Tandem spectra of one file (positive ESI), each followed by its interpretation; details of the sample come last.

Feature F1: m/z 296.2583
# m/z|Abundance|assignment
57.0707|596|C4H9+
67.0550|434|C5H7+
69.0706|443|C5H9+
81.0705|822|C6H9+
95.0861|557|C7H11+
109.1016|435|C8H13+
121.1014|460|C9H13+
135.1169|428|C10H15+
153.1275|498|C10H17O+
279.2318|999|C18H31O2+ (loss of NH3)
Interpretation: Ion formula C18H34NO2+; adduct and structure open. Confidence 1.00. Elutes at 5.4 min.

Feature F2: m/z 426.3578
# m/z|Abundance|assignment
57.0707|56|C4H9+
60.0816|123|C3H10N+
85.0290|999|C4H5O2+
86.0323|46|
89.0602|66|
90.9772|42|
426.3580|395|precursor
Interpretation: Ion formula C25H48NO4+; adduct and structure open. Class: Fatty Acyls. Confidence 1.00. Elutes at 5.6 min.

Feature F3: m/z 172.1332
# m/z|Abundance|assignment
67.0550|579|C5H7+
100.1125|683|
101.1159|72|
109.1015|999|C8H13+ (loss of CH5NO2)
110.1049|103|
119.0858|93|C9H11+ (loss of 2 H2O + NH3)
128.1435|111|
149.9404|76|
150.0141|88|
155.1066|197|C9H15O2+ (loss of NH3)
Interpretation: Ion formula C9H18NO2+; adduct and structure open. Confidence 1.00. Elutes at 5.4 min.

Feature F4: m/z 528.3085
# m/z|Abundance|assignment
67.0549|271|C5H7+
79.0548|172|C6H7+
81.0705|240|C6H9+
91.0547|270|C7H7+
93.0704|257|C7H9+
95.0860|177|C7H11+
105.0702|238|C8H9+
107.0858|129|C8H11+
387.2894|999|C25H39O3+
388.2928|387|
Interpretation: lysophosphatidylethanolamine; LPE 22:5; C27H46NO7P; [M+H]+. Double-bond position and branching are not determined. Elutes at 5.3 min.

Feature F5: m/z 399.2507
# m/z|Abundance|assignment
55.0551|309|C4H7+
57.0707|692|C4H9+
59.0499|67|C3H7O+
83.0861|260|C6H11+
98.9847|140|H4O4P+
101.0965|276|C6H13O+
124.9999|58|C2H6O4P+
143.0105|170|C2H8O5P+
199.0731|999|C6H16O5P+
299.1618|349|C12H28O6P+
Interpretation: Tri(butoxyethyl)phosphate, CCCCOCCOP(=O)(OCCOCCCC)OCCOCCCC; C18H39O7P, [M+H]+. No standard was run. Class: Organic phosphoric acids and derivatives. Confidence 0.97. Elutes at 5.6 min.
Ranked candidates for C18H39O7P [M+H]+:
  Tri(butoxyethyl)phosphate, CCCCOCCOP(=O)(OCCOCCCC)OCCOCCCC, p=0.97
  something else, p=0.03

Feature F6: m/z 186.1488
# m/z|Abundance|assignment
67.0550|473|C5H7+
72.0815|286|
81.0705|999|C6H9+
85.0654|347|C5H9O+
116.9520|365|
117.9598|306|
118.9677|345|
119.9754|749|
123.1170|344|C9H15+ (loss of CH5NO2)
133.1015|350|C10H13+ (loss of 2 H2O + NH3)
Interpretation: Ion formula C10H20NO2+; adduct and structure open. Confidence 0.96. Elutes at 5.3 min.

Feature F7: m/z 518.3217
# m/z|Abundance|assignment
57.0707|124|C4H9+
86.0969|491|C5H12N+
104.1073|385|C5H14NO+
146.9817|999|C2H5NaO4P+
163.0754|108|
184.0734|432|
313.2740|348|C19H37O3+
314.2771|104|
459.2473|135|
518.3230|103|precursor
Interpretation: Level 3: C24H50NO7P | [M+Na]+ | LPC 16:0 or isomer. Compound class: lysophosphatidylcholine. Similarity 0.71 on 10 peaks. Elutes at 5.2 min.

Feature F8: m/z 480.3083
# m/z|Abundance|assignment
69.0706|112|C5H9+
81.0704|73|C6H9+
83.0861|114|C6H11+
95.0860|99|C7H11+
97.1017|78|C7H13+
107.0859|45|C8H11+
121.1014|54|C9H13+
135.1169|61|C10H15+
339.2892|999|C21H39O3+
340.2926|241|
Interpretation: Fragments are those of a lysophosphatidylethanolamine. Mass fits LPE 18:1, C23H46NO7P, as [M+H]+. Elutes at 5.3 min.

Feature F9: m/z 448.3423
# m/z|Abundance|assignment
60.0815|254|C3H10N+
67.0549|95|C5H7+
69.0706|124|C5H9+
81.0705|139|C6H9+
85.0290|999|C4H5O2+
93.0703|95|C7H9+
95.0860|165|C7H11+
107.0859|101|C8H11+
133.1013|88|C10H13+
448.3422|650|precursor
Interpretation: Lipid CAR 20:4 (C27H45NO4, [M+H]+), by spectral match. Compound class: acylcarnitine. Elutes at 5.3 min.

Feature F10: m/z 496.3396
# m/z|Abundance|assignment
60.0817|61|C3H10N+
86.0970|136|C5H12N+
104.1074|852|C5H14NO+
105.1110|47|
184.0734|999|C5H15NO4P+
185.0771|41|
496.3396|46|precursor
Interpretation: [M+H]+ of LPC 16:0, C24H50NO7P (rule-based lipid annotation). Elutes at 5.4 min.

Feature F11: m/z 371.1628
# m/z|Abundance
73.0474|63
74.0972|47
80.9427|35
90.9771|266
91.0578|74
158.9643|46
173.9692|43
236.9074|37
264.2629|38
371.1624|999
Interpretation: No confident match or formula. Elutes at 5.7 min.

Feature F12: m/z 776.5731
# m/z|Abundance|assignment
57.0707|510|C4H9+
71.0863|322|C5H11+
73.0655|101|C4H9O+
85.1018|254|C6H13+
87.0446|164|C4H7O2+
89.0603|999|C4H9O2+
90.0637|44|
117.0913|114|C6H13O2+
133.0861|483|C6H13O3+
177.1122|97|C8H17O4+
Interpretation: Likely formula C38H78O14 ([M+NH4]+, ion C38H82NO14+). Class: Organooxygen compounds. Confidence 0.93. Elutes at 5.6 min.
Ranked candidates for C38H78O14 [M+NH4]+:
  CCCCCCCCCCCCOCCOCCOCCOCCOCCOCCOCCOCCOCCOCCOCCOCCOCCO, p=0.47
  something else, p=0.53

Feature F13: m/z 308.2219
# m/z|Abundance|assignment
71.0862|244|C5H11+
97.1016|104|C7H13+
99.0809|129|C6H11O+
125.0962|98|C8H13O+
164.1071|284|C10H14NO+
192.1382|999|C12H18NO+
193.1418|161|
290.2112|575|C18H28NO2+ (loss of H2O)
291.2146|156|
308.2218|203|precursor
Interpretation: Likely formula C18H29NO3 ([M+H]+, ion C18H30NO3+). Confidence 0.92. Elutes at 5.2 min.

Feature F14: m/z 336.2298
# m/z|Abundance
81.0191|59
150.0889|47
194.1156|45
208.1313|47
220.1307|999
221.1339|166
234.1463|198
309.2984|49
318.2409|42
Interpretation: Unassigned. Elutes at 5.3 min.

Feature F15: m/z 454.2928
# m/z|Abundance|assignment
57.0707|128|C4H9+
71.0862|90|C5H11+
81.0705|77|C6H9+
83.0861|63|C6H11+
85.1017|89|C6H13+
89.0601|46|C4H9O2+
95.0860|138|C7H11+
313.2736|999|C19H37O3+
314.2769|250|
Interpretation: LPE 16:0, C21H44NO7P, [M+H]+; lysophosphatidylethanolamine by its class-specific fragments. The spectrum gives chain length, not branching or attachment site. Elutes at 5.2 min.

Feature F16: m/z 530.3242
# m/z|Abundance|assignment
67.0550|203|C5H7+
79.0549|127|C6H7+
81.0705|244|C6H9+
91.0547|129|C7H7+
93.0704|201|C7H9+
95.0860|167|C7H11+
105.0702|96|C8H9+
121.1014|110|C9H13+
389.3049|999|C25H41O3+
390.3083|283|
Interpretation: LPE 22:4, C27H48NO7P, [M+H]+; lysophosphatidylethanolamine by its class-specific fragments. Elutes at 5.4 min.

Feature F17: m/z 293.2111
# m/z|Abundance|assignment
80.9485|272|
81.0705|270|C6H9+
90.9772|706|
93.0703|323|C7H9+
95.0496|248|C6H7O+
107.0859|238|C8H11+
151.1118|999|C10H15O+
170.1175|451|
277.2162|660|
293.2111|274|precursor
Interpretation: Ion formula C18H29O3+; adduct and structure open. Confidence 1.00. Elutes at 5.2 min.

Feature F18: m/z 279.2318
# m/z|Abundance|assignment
67.0550|681|C5H7+
69.0706|400|C5H9+
81.0705|999|C6H9+
83.0862|271|C6H11+
93.0704|239|C7H9+
95.0861|939|C7H11+
109.1016|390|C8H13+
121.1015|231|C9H13+
135.1169|261|C10H15+
279.2320|260|precursor
Interpretation: Ion formula C18H31O2+; adduct and structure open. Class: Fatty Acyls. Confidence 1.00. Elutes at 5.4 min.

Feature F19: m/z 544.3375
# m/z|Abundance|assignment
69.0706|83|C5H9+
81.0705|67|C6H9+
83.0862|74|C6H11+
86.0970|350|C5H12N+
95.0860|71|C7H11+
104.1074|132|C5H14NO+
146.9818|999|C2H5NaO4P+
184.0734|111|
339.2892|231|
485.2643|146|C23H43NaO7P+ (loss of C3H9N)
Interpretation: [M+Na]+ of LPC 18:1, C26H52NO7P. Confidence 0.91. Elutes at 5.3 min.

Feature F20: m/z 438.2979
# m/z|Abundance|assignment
84.0814|107|C5H10N+
89.0603|165|
133.0861|103|
155.0104|81|C3H8O5P+
266.2842|999|C18H36N+
267.2875|196|
284.2949|519|C18H38NO+
285.2982|98|
420.2878|137|
438.2979|145|precursor
Interpretation: Level 3: C21H44NO6P | [M+H]+ | LPE O-16:1 or isomer. Compound class: ether lysophosphatidylethanolamine. Elutes at 5.4 min.

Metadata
Organism: Homo sapiens
MS platform: Q Exactive
Study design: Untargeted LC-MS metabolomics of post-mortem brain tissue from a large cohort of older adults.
Material: brain tissue
Data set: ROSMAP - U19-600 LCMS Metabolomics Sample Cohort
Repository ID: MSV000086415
